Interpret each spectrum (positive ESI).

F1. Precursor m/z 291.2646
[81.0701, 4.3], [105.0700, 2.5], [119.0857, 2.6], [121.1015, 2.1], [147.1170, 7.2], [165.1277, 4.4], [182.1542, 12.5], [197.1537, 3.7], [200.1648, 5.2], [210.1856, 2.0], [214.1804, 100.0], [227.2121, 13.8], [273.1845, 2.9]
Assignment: Not annotated. Retention time: 7.8 min.

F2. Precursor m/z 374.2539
[85.0649, 19.6] <C5H9O+>, [93.0700, 19.3] <C7H9+>, [107.0854, 25.8] <C8H11+>, [109.0649, 23.4] <C7H9O+>, [109.1014, 21.5] <C8H13+>, [121.1010, 17.4] <C9H13+>, [133.0647, 18.8] <C9H9O+>, [139.0753, 34.6] <C8H11O2+>, [151.0757, 54.5] <C9H11O2+>, [157.0861, 52.8] <C8H13O3+>, [167.1069, 38.8] <C10H15O2+>, [185.1167, 18.3] <C10H17O3+>, [311.1859, 100.0] <C17H27O5+ (C2H9NO lost)>, [329.1961, 17.0] <C17H29O6+ (C2H7N lost)>
Assignment: Likely formula C19H32O6 ([M+NH4]+, ion C19H36NO6+). Retention time: 8.0 min.

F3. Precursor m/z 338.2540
[81.0337, 5.4] <C5H5O+>, [89.0599, 10.9] <C4H9O2+>, [101.0599, 5.9] <C5H9O2+>, [109.1013, 11.2] <C8H13+>, [117.0911, 100.0] <C6H13O2+>, [119.0857, 5.2] <C9H11+>, [137.0962, 7.5] <C9H13O+>, [155.1068, 11.4] <C9H15O2+>, [172.1334, 10.7] <C9H18NO2+>, [173.1175, 14.4] <C9H17O3+>, [187.1333, 5.8], [193.1225, 6.7], [199.1331, 10.3], [211.1571, 10.0]
Assignment: Likely formula C16H32O6 ([M+NH4]+, ion C16H36NO6+). Retention time: 8.1 min.

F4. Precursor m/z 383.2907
[95.0492, 5.7] <C6H7O+>, [95.0856, 7.1] <C7H11+>, [109.1014, 10.4] <C8H13+>, [137.0965, 6.0] <C9H13O+>, [153.1386, 6.2] <C9H17N2+>, [154.1228, 100.0] <C9H16NO+>, [171.1494, 69.8] <C9H19N2O+>, [210.1855, 8.2] <C13H24NO+>, [212.1650, 4.9] <C12H22NO2+>, [347.2709, 11.3], [348.1887, 13.9], [348.2544, 4.7] <C21H34NO3+ (H2O + NH3 lost)>, [365.2808, 9.9] <C21H37N2O3+ (H2O lost)>, [366.1998, 5.4]
Assignment: Likely formula C21H38N2O4 ([M+H]+, ion C21H39N2O4+). Retention time: 8.2 min.

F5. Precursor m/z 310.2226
[87.0442, 10.8] <C4H7O2+>, [89.0598, 18.4] <C4H9O2+>, [103.0390, 8.8] <C4H7O3+>, [103.0754, 9.7] <C5H11O2+>, [117.0911, 100.0] <C6H13O2+>, [131.1068, 7.3] <C7H15O2+>, [145.1225, 5.3] <C8H17O2+>, [203.1276, 6.3], [293.1968, 2.1]
Assignment: Likely formula C14H28O6 ([M+NH4]+, ion C14H32NO6+). Retention time: 8.2 min.
Structure candidates for C14H28O6 [M+NH4]+, most likely first: 8% CCCCOCCOCCOCC(=O)OCCOCC (in silico); 5% ethyl 2-[2-[2-(2-butoxyethoxy)ethoxy]ethoxy]acetate, CCCCOCCOCCOCCOCC(=O)OCC; 87% something else

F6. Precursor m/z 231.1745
[95.0856, 9.9] <C7H11+>, [119.0856, 11.1] <C9H11+>, [133.1014, 10.8] <C10H13+ (C6H10O lost)>, [147.0806, 24.2] <C10H11O+ (C6H12 lost)>, [147.1170, 10.9] <C11H15+ (C5H8O lost)>, [157.1014, 11.5] <C12H13+ (C4H10O lost)>, [171.1173, 14.3] <C13H15+ (C3H8O lost)>, [173.1327, 34.8] <C13H17+ (C3H6O lost)>, [175.1118, 16.3] <C12H15O+ (C4H8 lost)>, [213.0913, 13.2], [213.1278, 10.2], [213.1640, 19.5] <C16H21+ (H2O lost)>, [214.0595, 13.7], [231.1746, 100.0] <C16H23O+ (precursor)>
Assignment: The ion is C16H23O+. Retention time: 8.3 min.

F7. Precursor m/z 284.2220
[99.0442, 100.0] <C5H7O2+>, [100.0475, 45.1], [133.1013, 12.3] <C10H13+>, [147.1170, 10.4] <C11H15+>, [163.1483, 11.5] <C12H19+>, [189.1639, 16.5] <C14H21+ (C2H9NO3 lost)>, [192.1466, 6.9], [203.1797, 13.0] <C15H23+ (CH7NO3 lost)>, [207.1746, 7.8] <C14H23O+ (C2H7NO2 lost)>, [213.1640, 9.5] <C16H21+ (H9NO3 lost)>, [221.1902, 10.1] <C15H25O+ (CH5NO2 lost)>, [231.1746, 18.6] <C16H23O+ (2 H2O + NH3 lost)>, [249.1852, 65.9] <C16H25O2+ (H2O + NH3 lost)>, [267.1958, 34.6] <C16H27O3+ (NH3 lost)>
Assignment: Likely formula C16H26O3 ([M+NH4]+, ion C16H30NO3+). Retention time: 8.3 min.

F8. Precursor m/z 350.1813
[81.0702, 10.8] <C6H9+>, [83.0494, 41.8] <C5H7O+>, [85.0651, 8.8] <C5H9O+>, [95.0856, 10.8] <C7H11+>, [99.0441, 100.0] <C5H7O2+>, [101.0598, 37.1] <C5H9O2+>, [107.0855, 10.7] <C8H11+>, [117.0547, 97.0] <C5H9O3+>, [121.1013, 9.2] <C9H13+>, [143.0682, 22.7], [144.0718, 11.4], [237.0501, 30.9], [238.0534, 28.5], [257.1751, 23.9] <C14H25O4+ (CH3NO4 lost)>
Assignment: The ion is C15H28NO8+. Retention time: 8.4 min.

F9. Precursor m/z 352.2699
[83.0494, 47.3] <C5H7O+>, [93.0700, 40.0] <C7H9+>, [95.0856, 69.4] <C7H11+>, [99.0441, 45.1] <C5H7O2+>, [101.0598, 85.2] <C5H9O2+>, [103.0391, 100.0] <C4H7O3+>, [123.0806, 51.5] <C8H11O+>, [135.1017, 73.4] <C6H15O3+>, [149.0599, 43.9] <C9H9O2+>, [165.0913, 94.1] <C10H13O2+>, [185.1178, 37.8] <C10H17O3+>, [201.0681, 37.5], [317.1753, 38.7], [352.2680, 55.9] <C17H38NO6+ (precursor)>
Assignment: The ion is C17H38NO6+. This ion alone may not settle the call. Retention time: 8.5 min.

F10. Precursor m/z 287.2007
[81.0701, 19.9] <C6H9+>, [95.0856, 38.0] <C7H11+>, [107.0858, 17.7] <C8H11+>, [119.0855, 16.8] <C9H11+>, [133.1013, 19.0] <C10H13+>, [143.0856, 15.6] <C11H11+>, [145.1014, 15.6] <C11H13+>, [161.0962, 42.2] <C11H13O+>, [242.2117, 22.8], [243.1957, 26.8], [245.1905, 15.3] <C17H25O+ (C2H2O lost)>, [269.1541, 15.1], [269.1905, 25.2] <C19H25O+ (H2O lost)>, [287.2010, 100.0] <C19H27O2+ (precursor)>
Assignment: The ion is C19H27O2+. Retention time: 8.5 min.

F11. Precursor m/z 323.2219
[93.0700, 20.7] <C7H9+>, [95.0857, 24.4] <C7H11+>, [119.0858, 34.6] <C9H11+>, [121.0650, 26.2] <C8H9O+>, [133.1013, 36.7] <C10H13+>, [137.0963, 22.0] <C9H13O+>, [161.0964, 71.2] <C11H13O+>, [179.1069, 35.8] <C11H15O2+>, [181.1226, 47.8] <C11H17O2+>, [209.1173, 37.7] <C12H17O3+>, [245.1901, 19.0] <C17H25O+ (C2H6O3 lost)>, [269.1905, 27.1] <C19H25O+ (3 H2O lost)>, [287.2008, 100.0] <C19H27O2+ (2 H2O lost)>, [305.2136, 24.9]
Assignment: The ion is C19H31O4+. Retention time: 8.5 min.

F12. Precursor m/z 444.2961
[107.0858, 2.2], [109.1013, 6.5] <C8H13+>, [119.0857, 2.3], [124.1122, 3.7], [137.0964, 3.2], [154.1228, 100.0] <C9H16NO+>, [170.1177, 6.2] <C9H16NO2+>, [181.1224, 3.7], [198.1490, 2.7], [274.2016, 24.8] <C14H28NO4+>, [306.2066, 12.0], [324.2176, 4.9] <C18H30NO4+>, [368.2438, 6.6] <C20H34NO5+ (C3H8O2 lost)>, [426.2855, 7.4] <C23H40NO6+ (H2O lost)>
Assignment: Likely formula C23H41NO7 ([M+H]+, ion C23H42NO7+). Likely class: Carboxylic acids and derivatives. Retention time: 8.6 min.

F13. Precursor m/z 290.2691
[88.0758, 6.7] <C4H10NO+>, [95.0856, 3.2] <C7H11+>, [105.0336, 30.0], [109.0650, 3.7] <C7H9O+>, [111.0808, 2.9] <C7H11O+>, [119.0493, 22.7], [122.0813, 6.0] <C4H12NO3+>, [127.0755, 10.7] <C7H11O2+>, [145.0860, 11.3] <C7H13O3+>, [242.2482, 33.7] <C15H32NO+ (CH4O2 lost)>, [272.1661, 4.4], [272.2618, 3.9], [273.1512, 5.8], [290.2697, 100.0] <C16H36NO3+ (precursor)>
Assignment: The ion is C16H36NO3+. Retention time: 8.6 min.

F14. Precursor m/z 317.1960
[83.0493, 19.8] <C5H7O+>, [93.0699, 11.2] <C7H9+>, [95.0856, 10.5] <C7H11+>, [97.0649, 12.9] <C6H9O+>, [101.0598, 95.4] <C5H9O2+>, [107.0856, 12.7] <C8H11+>, [111.0441, 100.0], [129.0547, 94.3] <C6H9O3+>, [135.1169, 55.9] <C10H15+>, [147.0653, 69.2] <C6H11O4+>, [153.1275, 79.8] <C10H17O+>, [171.1380, 45.8], [281.1751, 16.8] <C16H25O4+ (2 H2O lost)>, [299.1859, 9.9] <C16H27O5+ (H2O lost)>
Assignment: Level 3: related to the [M+H]+ ion of 3-hydroxydecanoyl glutamic acid, CCCCCCCC(O)CC(=O)NC(CCC(=O)O)C(=O)O, with +CH -N (-0.9952 Da). That gives C16H28O6 ([M+H]+). The link is tentative. Retention time: 8.6 min.

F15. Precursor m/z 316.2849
[81.0701, 8.8] <C6H9+>, [85.0650, 20.1] <C5H9O+>, [95.0856, 14.4] <C7H11+>, [109.1013, 6.4] <C8H13+>, [158.1176, 6.3] <C8H16NO2+>, [169.0861, 31.3], [215.0919, 20.7], [221.1541, 6.0], [223.0154, 9.7], [250.2532, 19.6] <C17H32N+ (CH6O3 lost)>, [260.2375, 8.1], [262.2536, 8.1] <C18H32N+ (3 H2O lost)>, [278.2480, 11.1], [280.2639, 100.0] <C18H34NO+ (2 H2O lost)>
Assignment: Likely formula C18H37NO3 ([M+H]+, ion C18H38NO3+). Retention time: 8.8 min.

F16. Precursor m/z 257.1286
[81.0702, 1.9], [85.0649, 2.0], [94.0652, 2.0] <C6H8N+>, [95.0856, 5.7], [109.1012, 3.1], [164.0700, 2.6] <C9H10NO2+ (C6H7N lost)>, [169.1226, 2.1], [170.0603, 2.3] <C11H8NO+ (C4H9NO lost)>, [172.0760, 2.7] <C11H10NO+ (C4H7NO lost)>, [187.0868, 16.6] <C11H11N2O+ (C4H6O lost)>, [200.0708, 7.4] <C12H10NO2+ (C3H7N lost)>, [201.0782, 3.3], [215.0818, 42.2] <C12H11N2O2+ (C3H6 lost)>, [257.1289, 100.0] <C15H17N2O2+ (precursor)>
Assignment: C15H16N2O2, [M+H]+: IPPD-Q or an isomer (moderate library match). CC(C)NC1=CC(=O)C(Nc2ccccc2)=CC1=O. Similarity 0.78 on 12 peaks. Retention time: 9.0 min.

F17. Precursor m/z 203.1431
[105.0700, 22.7] <C8H9+ (C6H10O lost)>, [107.0857, 15.8] <C8H11+ (C6H8O lost)>, [119.0857, 26.0] <C9H11+ (C5H8O lost)>, [133.1011, 19.1] <C10H13+ (C4H6O lost)>, [143.0858, 42.0] <C11H11+ (C3H8O lost)>, [145.1013, 75.7] <C11H13+ (C3H6O lost)>, [147.0807, 25.8] <C10H11O+ (C4H8 lost)>, [157.1014, 34.4] <C12H13+ (C2H6O lost)>, [159.1170, 47.2] <C12H15+ (C2H4O lost)>, [161.0962, 20.2] <C11H13O+ (C3H6 lost)>, [161.1327, 23.4] <C12H17+ (C2H2O lost)>, [185.0967, 15.1], [185.1326, 79.1] <C14H17+ (H2O lost)>, [203.1433, 100.0] <C14H19O+ (precursor)>
Assignment: The ion is C14H19O+. Retention time: 9.0 min.

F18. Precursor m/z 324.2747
[81.0701, 3.9], [95.0856, 14.3] <C7H11+>, [97.1013, 5.9] <C7H13+>, [101.0962, 5.6] <C6H13O+>, [115.1119, 68.3] <C7H15O+>, [117.0911, 40.1] <C6H13O2+>, [123.0804, 3.0], [151.0755, 6.3], [169.0862, 11.4], [173.1538, 100.0] <C10H21O2+>, [175.1330, 6.3] <C9H19O3+>, [193.1438, 2.9], [231.1957, 4.8] <C13H27O3+ (C3H11NO2 lost)>, [307.2481, 57.6] <C16H35O5+ (NH3 lost)>
Assignment: Likely formula C16H34O5 ([M+NH4]+, ion C16H38NO5+). Retention time: 9.2 min.
Structure candidates for C16H34O5 [M+NH4]+, most likely first: 45% CCCCOCC(C)OCC(C)OCC(C)OCC(C)O; 16% 3-[3-[3-(3-butoxypropoxy)propoxy]propoxy]propan-1-ol, CCCCOCCCOCCCOCCCOCCCO; 4% 2-[2-[2-(2-butoxypropoxy)propoxy]propoxy]propan-1-ol, CCCCOC(C)COC(C)COC(C)COC(C)CO; 35% something else

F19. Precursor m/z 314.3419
[81.0702, 2.5] <C6H9+>, [83.0858, 13.7] <C6H11+>, [89.0598, 5.2], [95.0858, 3.2] <C7H11+>, [97.1013, 6.3] <C7H13+>, [109.1014, 2.7] <C8H13+>, [151.0966, 2.7], [155.1433, 2.3] <C10H19O+>, [158.1906, 30.3] <C10H24N+>, [186.2217, 2.5] <C12H28N+>, [261.1850, 2.9], [279.1958, 3.6], [279.2313, 2.6], [314.3419, 100.0] <C20H44NO+ (precursor)>
Assignment: The ion is C20H44NO+. Retention time: 9.3 min.

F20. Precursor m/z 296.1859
[79.0545, 6.1] <C6H7+>, [81.0701, 9.6] <C6H9+>, [85.0286, 8.6] <C4H5O2+>, [93.0700, 13.3] <C7H9+>, [95.0856, 9.1] <C7H11+>, [107.0858, 13.0] <C8H11+>, [121.1014, 18.7] <C9H13+>, [125.0963, 11.9] <C8H13O+>, [131.0857, 6.0] <C10H11+>, [139.1119, 76.5] <C9H15O+>, [149.0964, 20.2] <C10H13O+>, [167.1068, 12.3] <C10H15O2+>, [185.1174, 100.0] <C10H17O3+>, [261.1857, 8.7]
Assignment: Likely formula C16H22O4 ([M+NH4]+, ion C16H26NO4+). Retention time: 9.3 min.
Structure candidates for C16H22O4 [M+NH4]+, most likely first: 33% 10-oxo-10-phenoxydecanoic acid, O=C(O)CCCCCCCCC(=O)Oc1ccccc1; 67% something else

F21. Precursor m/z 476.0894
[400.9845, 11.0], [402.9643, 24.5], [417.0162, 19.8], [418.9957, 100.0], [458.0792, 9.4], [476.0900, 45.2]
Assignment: Unknown. Retention time: 9.4 min.

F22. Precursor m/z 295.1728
[87.0264, 3.7], [105.0699, 23.7] <C8H9+>, [107.0856, 4.0], [133.0649, 36.1] <C9H9O+>, [134.0727, 18.3] <C9H10O+•>, [135.0805, 100.0] <C9H11O+>, [143.0890, 4.0] <C8H15S+>, [149.0234, 23.4], [151.0754, 21.1] <C9H11O2+>, [165.0370, 43.4] <C9H9OS+>, [167.0526, 11.8] <C9H11OS+>, [179.0526, 14.6] <C10H11OS+>, [277.1622, 20.1] <C17H25OS+ (H2O lost)>, [295.1725, 16.3] <C17H27O2S+ (precursor)>
Assignment: Best ion formula, uncertain: C17H27O2S+. Retention time: 9.4 min.

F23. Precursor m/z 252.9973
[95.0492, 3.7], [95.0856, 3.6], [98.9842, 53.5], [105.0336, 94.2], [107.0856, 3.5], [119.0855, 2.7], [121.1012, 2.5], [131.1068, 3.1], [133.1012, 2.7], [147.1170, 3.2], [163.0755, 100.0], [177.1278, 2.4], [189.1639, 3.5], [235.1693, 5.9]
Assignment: Not annotated. Retention time: 9.5 min.

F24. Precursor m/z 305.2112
[93.0700, 4.6] <C7H9+>, [95.0856, 100.0] <C7H11+>, [107.0856, 4.6] <C8H11+>, [113.0962, 4.6] <C7H13O+>, [119.0856, 3.8] <C9H11+>, [135.0805, 7.6] <C9H11O+>, [157.1014, 4.7] <C12H13+>, [161.0962, 3.7] <C11H13O+>, [193.1224, 3.9] <C12H17O2+>, [229.1591, 6.6] <C16H21O+ (C3H8O2 lost)>, [269.1901, 3.7] <C19H25O+ (2 H2O lost)>, [269.3034, 4.1], [287.2006, 20.4] <C19H27O2+ (H2O lost)>, [305.2111, 40.1] <C19H29O3+ (precursor)>
Assignment: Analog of Isopetasol (CC(C)=C1CC2(C)C(=CC1=O)CCC(O)C2C); mass difference +70.0419, +C4H6O. Ion C19H29O3+, neutral C19H28O3. The scaffold is a hypothesis. Retention time: 9.5 min.

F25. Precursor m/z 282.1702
[79.0545, 5.2] <C6H7+>, [81.0702, 5.8] <C6H9+>, [83.0857, 11.8] <C6H11+>, [97.1013, 54.2] <C7H13+>, [107.0856, 18.4] <C8H11+>, [121.0285, 6.2] <C7H5O2+>, [125.0962, 78.9] <C8H13O+>, [135.0805, 10.2] <C9H11O+>, [143.1067, 5.2] <C8H15O2+>, [153.0912, 10.9] <C9H13O2+>, [171.1017, 49.3] <C9H15O3+>, [189.1123, 100.0] <C9H17O4+ (C6H7N lost)>, [247.1331, 8.0] <C15H19O3+ (H2O + NH3 lost)>, [265.1437, 62.5] <C15H21O4+ (NH3 lost)>
Assignment: Likely formula C15H20O4 ([M+NH4]+, ion C15H24NO4+). Retention time: 9.5 min.

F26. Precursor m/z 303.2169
[83.0857, 33.6] <C6H11+>, [95.0856, 32.6] <C7H11+>, [97.0649, 31.3] <C6H9O+>, [101.0598, 31.4] <C5H9O2+>, [109.1013, 79.5] <C8H13+>, [111.0441, 100.0] <C6H7O2+>, [115.0755, 87.4] <C6H11O2+>, [117.0547, 57.1] <C5H9O3+>, [129.0547, 76.9] <C6H9O3+>, [143.0703, 49.2] <C7H11O3+>, [147.0652, 35.7] <C6H11O4+>, [161.0809, 63.2] <C7H13O4+>, [213.1485, 78.5] <C12H21O3+ (C4H10O2 lost)>, [285.1856, 31.3]
Assignment: Likely formula C16H30O5 ([M+H]+, ion C16H31O5+). Retention time: 9.6 min.

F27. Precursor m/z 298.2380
[95.0857, 7.7] <C7H11+>, [101.0599, 5.5] <C5H9O2+>, [105.0337, 6.2] <C7H5O+>, [107.0856, 5.5] <C8H11+>, [109.1013, 18.3] <C8H13+>, [115.0754, 6.1] <C6H11O2+>, [119.0856, 4.9] <C9H11+>, [149.0600, 4.8] <C9H9O2+>, [149.0961, 9.4] <C10H13O+>, [154.1228, 92.4] <C9H16NO+>, [163.0755, 12.2] <C10H11O2+>, [172.1333, 100.0] <C9H18NO2+>, [245.1901, 5.1] <C17H25O+ (2 H2O + NH3 lost)>, [263.2005, 17.5] <C17H27O2+ (H2O + NH3 lost)>
Assignment: The ion is C17H32NO3+. Retention time: 9.7 min.

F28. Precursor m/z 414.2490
[95.0494, 3.1], [95.0856, 4.4] <C7H11+>, [105.0336, 10.5] <C7H5O+>, [109.1013, 10.1] <C8H13+>, [119.0856, 3.9], [137.0964, 5.6] <C9H13O+>, [149.0599, 100.0] <C9H9O2+>, [154.1227, 4.4] <C9H16NO+>, [155.1069, 9.9] <C9H15O2+>, [172.1334, 9.7] <C9H18NO2+>, [173.1176, 12.2] <C9H17O3+>, [187.1332, 5.6] <C10H19O3+>, [199.1331, 4.3] <C11H19O3+>, [347.1860, 4.5] <C20H27O5+ (CH9NO2 lost)>
Assignment: The ion is C21H36NO7+. Retention time: 9.7 min.

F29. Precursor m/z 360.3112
[81.0701, 60.5] <C6H9+>, [93.0699, 54.4] <C7H9+>, [95.0856, 100.0] <C7H11+>, [107.0856, 85.0] <C8H11+>, [109.1013, 70.1] <C8H13+>, [121.1013, 57.0] <C9H13+>, [125.0962, 64.9] <C8H13O+>, [129.0701, 45.5] <C10H9+>, [134.0447, 42.0], [135.1170, 89.1] <C10H15+>, [153.0913, 43.8] <C9H13O2+>, [155.1069, 40.0] <C9H15O2+>, [163.1118, 39.4] <C11H15O+>, [209.1170, 73.4]
Assignment: The ion is C20H42NO4+. Retention time: 9.8 min.

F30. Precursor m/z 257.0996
[105.0336, 4.6] <C7H5O+>, [211.0576, 6.0] <C14H11S+ (C2H6O lost)>, [225.0734, 12.1] <C15H13S+ (CH4O lost)>, [239.1431, 2.9], [240.0969, 100.0] <C16H16S+•>, [257.0995, 77.6] <C16H17OS+ (precursor)>
Assignment: Likely formula C16H16OS ([M+H]+, ion C16H17OS+). Retention time: 9.8 min.
Structure candidates for C16H16OS [M+H]+, most likely first: 4% 3-ethyl-8-methyl-6H-benzo[c]thiochromene 5-oxide, CCc1ccc2c(c1)S(=O)Cc1cc(C)ccc1-2; 3% 2,9,9-trimethylthioxanthene 10-oxide, Cc1ccc2c(c1)C(C)(C)c1ccccc1S2=O; 3% CCc1ccc2c(c1)S(=O)c1cc(CC)ccc1-2 (in silico); 90% something else

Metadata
Source given for the study: environmental samples
MS platform: Q Exactive
Study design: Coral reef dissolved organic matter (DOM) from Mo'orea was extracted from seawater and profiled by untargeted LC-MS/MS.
Material: seawater DOM (PPL extract)
Method: Q Exactive LC-MS/MS, PPL extract
Setting: coral reef, Mo'orea
Title: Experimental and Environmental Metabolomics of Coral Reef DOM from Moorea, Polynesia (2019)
